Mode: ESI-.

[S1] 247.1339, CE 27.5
247.1339;100.0 (precursor) / 95.0503;43.5 (C6H7O-) / 203.1439;33.3 (C14H19O-) / 135.0816;12.6 (C9H11O-) / 83.0503;11.0 (C5H7O-) / 69.0346;8.2 (C4H5O-) / 185.1337;6.0 (C14H17-) / 93.0345;4.9 (C6H5O-) / 97.0660;4.2 (C6H9O-) / 121.0659;4.1 (C8H9O-) / 204.1479;3.1 / 107.0505;2.4 (C7H7O-) / 229.1227;2.2 / 187.1128;2.0 (C13H15O-)
-> Composition C15H19O3-; not identified further.

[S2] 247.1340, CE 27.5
247.1339;100.0 (precursor) / 203.1441;49.3 (C14H19O-) / 97.0659;10.7 (C6H9O-) / 229.1222;3.9 / 133.0659;3.4 (C9H9O-) / 69.0345;2.8 (C4H5O-) / 204.1476;2.8 / 185.1339;2.5 (C14H17-) / 135.0817;1.5
-> Composition C15H19O3-; not identified further.

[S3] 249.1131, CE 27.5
205.1233;100.0 (C13H17O2-) / 249.1133;23.9 (precursor) / 206.1268;5.3
-> C14H17O4-; most likely C14H18O4 as [M-H]-. No structure assigned.
Ranked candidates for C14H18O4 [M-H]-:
  Trolox, Cc1c(C)c2c(c(C)c1O)CCC(C)(C(=O)O)O2 0.16
  something else 0.84

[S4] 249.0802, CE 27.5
249.0801;100.0 (precursor) / 96.9601;39.5 (HO4S-) / 135.0453;3.0 (C8H7O2-) / 119.0538;2.4 (C5H11OS-) / 59.0138;1.5 / 79.9569;1.3
-> C10H17O5S-; most likely C10H18O5S as [M-H]-. No structure assigned.

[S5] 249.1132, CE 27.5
57.0345;100.0 (C3H5O-) / 249.1131;83.1 (precursor) / 135.0817;47.9 (C9H11O-) / 187.1128;22.0 (C13H15O-) / 205.1233;20.9 (C13H17O2-) / 96.9602;17.9 / 147.0816;17.6 (C10H11O-) / 83.0503;11.3 (C5H7O-) / 121.0660;10.2 (C8H9O-) / 163.1128;7.6 (C11H15O-) / 81.0346;7.3 (C5H5O-) / 109.0662;7.1 (C7H9O-) / 204.0426;6.9 / 219.0664;4.2 (C12H11O4-)
-> C14H17O4-; most likely C14H18O4 as [M-H]-. No structure assigned.

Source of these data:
Organism listed for the study: Laurus nobilis
Mass spectrometer: Q Exactive
Study: Reference metabolome of Laurus nobilis, several tissues, redundant spectra removed
